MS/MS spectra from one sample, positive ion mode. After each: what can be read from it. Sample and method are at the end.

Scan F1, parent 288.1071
strong (>30%): 288.1079 [C12H18NO7+ precursor]
medium (5-30%): 108.0449 [C6H6NO+] 126.0552 [C6H8NO2+]
weak (<5%): 53.0394 [C4H5+] 68.0138 69.0342 80.0502 [C5H6N+] 85.0291 122.0604 [C7H8NO+] 124.0395 [C6H6NO2+]
Result: Ion C12H18NO7+, likely [M+H]+ of C12H17NO7; structure open. Retention time: 11.0 min.

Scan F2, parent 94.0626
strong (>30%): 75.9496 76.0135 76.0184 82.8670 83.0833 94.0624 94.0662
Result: No confident match or formula. Retention time: 11.2 min.

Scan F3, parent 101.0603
strong (>30%): 55.0552 [C4H7+ (loss of CH2O2)] 59.0500 [C3H7O+ (loss of C2H2O)] 101.0603 [C5H9O2+ precursor]
medium (5-30%): 83.0497 [C5H7O+ (loss of H2O)]
weak (<5%): 86.9109 86.9164
Result: Ion formula C5H9O2+; adduct and structure open. Possibly formed in the source. Retention time: 11.3 min.

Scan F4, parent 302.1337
strong (>30%): 302.1349 [C12H20N3O6+ precursor]
medium (5-30%): 83.0612 [C4H7N2+] 110.0717 [C5H8N3+] 256.1293 [C11H18N3O4+ (loss of CH2O2)]
weak (<5%): 82.0533 93.0453 [C5H5N2+] 95.0610 [C5H7N2+] 156.0770 [C6H10N3O2+] 258.1456 [C11H20N3O4+ (loss of CO2)] 284.1234 [C12H18N3O5+ (loss of H2O)]
Result: Ion C12H20N3O6+, likely [M+H]+ of C12H19N3O6; structure open. Retention time: 11.4 min.

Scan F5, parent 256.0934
strong (>30%): 110.0718 [C5H8N3+] 156.0770 [C6H10N3O2+] 210.0876 [C9H12N3O3+ (loss of CH2O2)] 256.0933 [C10H14N3O5+ precursor]
medium (5-30%): 73.0293 83.0611 [C4H7N2+] 93.0454 [C5H5N2+] 95.0609 [C5H7N2+] 238.0825 [C10H12N3O4+ (loss of H2O)]
weak (<5%): 192.0777 [C9H10N3O2+ (loss of CH2O2 + H2O)]
Result: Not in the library, but it fragments like N-Acetylhistidine (CC(=O)NC(Cc1cnc[nH]1)C(=O)O) offset by +58.0055 = +C2H2O2. Ion C10H14N3O5+, neutral C10H13N3O5. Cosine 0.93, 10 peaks. Retention time: 11.5 min.

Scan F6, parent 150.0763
strong (>30%): 84.0451 [C4H6NO+ (loss of CH6O3)] 86.0607 [C4H8NO+ (loss of CH2O2 + H2O)] 104.0711 [C4H10NO2+ (loss of CH2O2)] 132.0545 132.0658 [C5H10NO3+ (loss of H2O)] 150.0764 [C5H12NO4+ precursor]
medium (5-30%): 56.0504 86.0492 102.0555 [C4H8NO2+ (loss of CH4O2)] 104.0598
Result: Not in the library, but it fragments like a known compound (CC(O)CNC(C)C(=O)O) offset by +1.9793 = +O -CH2. Likely C5H11NO4, observed as [M+H]+. The scaffold is a hypothesis. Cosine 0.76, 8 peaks. Retention time: 11.6 min.

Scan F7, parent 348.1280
strong (>30%): 348.1292 [C14H22NO9+ precursor]
medium (5-30%): 122.0604 [C7H8NO+] 138.0550 [C7H8NO2+] 330.1184 [C14H20NO8+ (loss of H2O)]
weak (<5%): 109.0528 [C6H7NO+•] 110.0604 [C6H8NO+] 120.0447 [C7H6NO+] 150.0551 [C8H8NO2+] 168.0656 [C8H10NO3+] 300.1079 [C13H18NO7+ (loss of CH4O2)]
Result: Best ion formula, uncertain: C14H22NO9+. Retention time: 11.7 min.
Candidates for C14H21NO9 [M+H]+, with the chance of each: 10% OCC(O)C(O)c1ccc(OC2OC(CO)C(O)C(O)C2O)cn1 (in silico); 90% not listed

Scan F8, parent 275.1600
strong (>30%): 84.0815 [C5H10N+] 275.1603 [C12H23N2O5+ precursor]
medium (5-30%): 55.0552 83.0500 129.1025 [C6H13N2O+] 130.0864 [C6H12NO2+] 147.1129 [C6H15N2O2+] 239.1392 [C12H19N2O3+ (loss of 2 H2O)]
weak (<5%): 101.0601 111.0445
Result: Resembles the [M+H]+ spectrum of Lys-C4:0 (CCCC(=O)NC(CCCCN)C(=O)O, m/z 217.1547); the precursor differs by +C2H2O2. That gives C12H22N2O5 ([M+H]+). The link is tentative. Retention time: 11.7 min.

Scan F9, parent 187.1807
strong (>30%): 86.0971 [C5H12N+] 170.1541 [C10H20NO+ (loss of NH3)] 187.1806 [C10H23N2O+ precursor]
medium (5-30%): 57.0708 [C4H9+] 103.1234 [C5H15N2+ (loss of C5H8O)]
weak (<5%): 69.0707 [C5H9+] 85.0654 [C5H9O+] 114.0916
Result: Ion C10H23N2O+, likely [M+H]+ of C10H22N2O; structure open. Retention time: 11.9 min.
Candidates for C10H22N2O [M+H]+, with the chance of each: 6% C5:0 Cadaverine, CCCCC(=O)NCCCCCN (in silico); 5% N-(5-aminopentyl)-3-methylbutanamide, CC(C)CC(=O)NCCCCCN (in silico); 89% not listed

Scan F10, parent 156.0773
strong (>30%): 110.0718 [C5H8N3+ histidine immonium] 156.0769 [C6H10N3O2+ precursor]
medium (5-30%): 83.0611 [C4H7N2+ (loss of C2H3NO2)] 93.0454 [C5H5N2+ (loss of CH5NO2)] 95.0610 [C5H7N2+ (loss of CH3NO2)]
weak (<5%): 82.0533
Result: Putatively histidine (C6H9N3O2, [M+H]+): C(=O)(O)C(N)Cc1cnc[nH]1. Retention time: 12.0 min.

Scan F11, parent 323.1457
strong (>30%): 323.1450 [C12H23N2O8+ precursor]
medium (5-30%): 123.0553 [C6H7N2O+] 137.0711 [C7H9N2O+] 215.1029 [C9H15N2O4+] 305.1342 [C12H21N2O7+ (loss of H2O)]
weak (<5%): 95.0610 [C5H7N2+] 108.0685 [C6H8N2+•] 121.0402 [C6H5N2O+] 121.0766 [C7H9N2+] 287.1231 [C12H19N2O6+ (loss of 2 H2O)]
Result: Ion C12H23N2O8+, likely [M+H]+ of C12H22N2O8; structure open. Retention time: 12.2 min.

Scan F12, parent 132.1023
strong (>30%): 86.0971 [C5H12N+ (loss of CH2O2)]
medium (5-30%): 69.0708 [C5H9+ (loss of CH5NO2)] 132.1022 [C6H14NO2+ precursor]
weak (<5%): 79.8937
Result: Ion C6H14NO2+, likely [M+H]+ of C6H13NO2; structure open. Likely class: Carboxylic acids and derivatives. Retention time: 12.4 min.
Candidates for C6H13NO2 [M+H]+, with the chance of each: 30% Norleucine, CCCCC(N)C(=O)O; 12% Leucine, CC(C)CC(N)C(=O)O; 58% not listed

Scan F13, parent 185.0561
strong (>30%): 168.0293 [C7H6NO4+ (loss of NH3)]
medium (5-30%): 94.0294 [C5H4NO+ (loss of C2H5NO3)] 122.0240 [C6H4NO2+ (loss of CH5NO2)] 140.0343 [C6H6NO3+ (loss of CH3NO)]
weak (<5%): 76.0765 76.0950 77.9488 83.0060 107.8874 159.0789
Result: Ion formula C7H9N2O4+; adduct and structure open. Retention time: 12.5 min.
Candidates for C7H5NO4 [M+NH4]+, with the chance of each: 30% 2,6-Pyridinedicarboxylic acid, O=C(O)c1cccc(C(=O)O)n1; 70% not listed

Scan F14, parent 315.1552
strong (>30%): 84.0815 [C5H10N+] 315.1551 [C14H23N2O6+ precursor]
medium (5-30%): 122.0602 [C7H8NO+] 130.0865 [C6H12NO2+] 186.0763 [C8H12NO4+]
weak (<5%): 56.0504 [C3H6N+] 67.0551 [C5H7+] 138.0554 [C7H8NO2+] 168.0659 [C8H10NO3+] 267.1336 [C13H19N2O4+ (loss of CH4O2)]
Result: Ion formula C14H23N2O6+; adduct and structure open. Retention time: 12.6 min.

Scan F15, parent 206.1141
strong (>30%): 68.0503 [C4H6N+] 86.0607 [C4H8NO+] 146.0814 [C6H12NO3+ (loss of CH4N2O)] 163.1081 [C6H15N2O3+ (loss of HNCO)] 189.0873 [C7H13N2O4+ (loss of NH3)] 206.1150 [C7H16N3O4+ precursor]
medium (5-30%): 128.0708 [C6H10NO2+ (loss of CH6N2O2)] 129.0668 [C5H9N2O2+ (loss of C2H7NO2)] 145.0972 [C6H13N2O2+ (loss of CH3NO2)] 188.1026 [C7H14N3O3+ (loss of H2O)]
Result: Ion C7H16N3O4+, likely [M+H]+ of C7H15N3O4; structure open. Retention time: 12.7 min.
Candidates for C7H15N3O4 [M+H]+, with the chance of each: 14% NC(=O)NCC(O)CC(N)CC(=O)O (in silico); 86% not listed

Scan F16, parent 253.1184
strong (>30%): 84.0815 [C5H10N+] 130.0865 [C6H12NO2+] 253.1182 [C12H17N2O4+ precursor]
medium (5-30%): 56.0504 [C3H6N+]
weak (<5%): 67.0551 124.0397 [C6H6NO2+]
Result: Ion formula C12H17N2O4+; adduct and structure open. Retention time: 12.9 min.
Candidates for C12H16N2O4 [M+H]+, with the chance of each: 17% NC(CCCC[n+]1cccc(C(=O)[O-])c1)C(=O)O (in silico); 4% NC(CCCCNC1=CC(=O)C(=O)C=C1)C(=O)O (in silico); 79% not listed

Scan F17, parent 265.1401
strong (>30%): 70.0660 [C4H8N+] 116.0710 [C5H10NO2+] 229.1187 [C10H17N2O4+ (loss of 2 H2O)] 265.1400 [C10H21N2O6+ precursor]
medium (5-30%): 98.0605 [C5H8NO+] 114.0551 [C5H8NO2+] 247.1289 [C10H19N2O5+ (loss of H2O)]
weak (<5%): 84.0813 132.0648 [C5H10NO3+] 230.1019
Result: Ion C10H21N2O6+, likely [M+H]+ of C10H20N2O6; structure open. Retention time: 13.2 min.

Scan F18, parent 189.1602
strong (>30%): 84.0814 [C5H10N+] 102.0920 [C5H12NO+ (loss of C4H9NO)] 154.1229 [C9H16NO+ (loss of H2O + NH3)] 171.1493 [C9H19N2O+ (loss of H2O)] 172.1334 [C9H18NO2+ (loss of NH3)]
medium (5-30%): 56.0506 [C3H6N+] 85.0657 [C5H9O+] 189.1600 [C9H21N2O2+ precursor]
weak (<5%): 67.0554 153.8394
Result: Ion formula C9H21N2O2+; adduct and structure open. Retention time: 13.6 min.

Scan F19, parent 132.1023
strong (>30%): 86.0971 [C5H12N+ (loss of CH2O2)]
medium (5-30%): 69.0706 [C5H9+ (loss of CH5NO2)]
weak (<5%): 71.0166 76.9899 77.0240 77.0327 77.0489 84.0282 87.8919 132.1021 [C6H14NO2+ precursor]
Result: Ion C6H14NO2+, likely [M+H]+ of C6H13NO2; structure open. Retention time: 15.0 min.
Candidates for C6H13NO2 [M+H]+, with the chance of each: 30% Norleucine, CCCCC(N)C(=O)O; 11% Leucine, CC(C)CC(N)C(=O)O; 3% Isoleucine, CCC(C)C(N)C(=O)O; 56% not listed

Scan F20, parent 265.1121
strong (>30%): 122.0716 [C6H8N3+]
medium (5-30%): 81.0454 [C4H5N2+] 144.0480 [C6H10NOS+]
weak (<5%): 113.0300 265.1109 [C12H17N4OS+ precursor]
Result: Ion formula C12H17N4OS+; adduct and structure open. Retention time: 16.0 min.

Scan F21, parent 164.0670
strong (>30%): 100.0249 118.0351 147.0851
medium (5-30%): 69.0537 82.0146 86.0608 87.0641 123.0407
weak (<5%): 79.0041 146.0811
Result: No confident match or formula. Retention time: 16.0 min.

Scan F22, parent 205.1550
strong (>30%): 84.0815 [C5H10N+] 130.0864 [C6H12NO2+ (loss of C3H9NO)] 205.1548 [C9H21N2O3+ precursor]
medium (5-30%): 56.0503 [C3H6N+]
weak (<5%): 67.0551 77.0145 142.1230 160.1336
Result: Ion C9H21N2O3+, likely [M+H]+ of C9H20N2O3; structure open. Retention time: 16.5 min.
Candidates for C9H20N2O3 [M+H]+, with the chance of each: 30% 2-amino-6-(1-hydroxypropan-2-ylamino)hexanoic acid, CC(CO)NCCCCC(N)C(=O)O; 9% CC(O)CNCCCCC(N)C(=O)O (in silico); 5% 2-amino-6-(3-hydroxypropylamino)hexanoic acid, NC(CCCCNCCCO)C(=O)O; 56% not listed

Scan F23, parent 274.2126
strong (>30%): 72.0816 [C4H10N+] 186.1125 [C9H16NO3+ (loss of C4H12N2)] 257.1860 [C13H25N2O3+ (loss of NH3)] 274.2125 [C13H28N3O3+ precursor]
medium (5-30%): 101.0601 111.0444 203.1396 [C9H19N2O3+ (loss of C4H9N)]
weak (<5%): 55.0551 83.0496 84.0816 [C5H10N+]
Result: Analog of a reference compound (CCCC(=O)NCCCCNCCCN); mass difference +58.0055, +C2H2O2. Formula C13H27N3O3, [M+H]+. The formula is firmer than the structure. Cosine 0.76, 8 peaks. Retention time: 17.2 min.

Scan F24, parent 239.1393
strong (>30%): 84.0815 [C5H10N+] 110.0605 [C6H8NO+] 130.0865 [C6H12NO2+] 239.1389 [C12H19N2O3+ precursor]
medium (5-30%): 56.0504 [C3H6N+] 67.0549 [C5H7+]
weak (<5%): 92.0499 193.1337
Result: Ion formula C12H19N2O3+; adduct and structure open. Possibly formed in the source. Retention time: 17.2 min.

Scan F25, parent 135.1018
strong (>30%): 59.0501 [C3H7O+ (loss of C3H8O2)] 73.0657 [C4H9O+ (loss of C2H6O2)]
medium (5-30%): 51.9015 58.9387 67.9147 83.8943 83.9221
Result: Ion C6H15O3+, likely [M+H]+ of C6H14O3; structure open. Retention time: 17.9 min.
Candidates for C6H14O3 [M+H]+, with the chance of each: 41% Diglyme, COCCOCCOC; 19% 1,2,6-Hexanetriol, OCCCCC(O)CO; 6% 2-(2-Ethoxyethoxy)ethanol, CCOCCOCCO; 34% not listed

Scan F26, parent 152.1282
strong (>30%): 59.0500 [C3H7O+ (loss of C3H11NO2)]
medium (5-30%): 73.0655 [C4H9O+ (loss of C2H9NO2)] 117.0914 [C6H13O2+ (loss of H2O + NH3)] 135.1019 [C6H15O3+ (loss of NH3)] 152.1274 [C6H18NO3+ precursor]
weak (<5%): 58.0659 89.0602 134.0597
Result: Ion C6H18NO3+, likely [M+NH4]+ of C6H14O3; structure open. Likely class: Organooxygen compounds. Retention time: 19.3 min.

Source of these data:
Organism: Homo sapiens
Acquired on: Thermo Q Exactive HF hybrid Orbitrap
Material: feces
Clinical group: not peanut allergic (tolerant)
Run details: chromatography: HILIC; SeQuant ZIC-pHILIC (150 x 2.1 mm,5um); allergic infant: Tolerant 8 yrs
Dataset: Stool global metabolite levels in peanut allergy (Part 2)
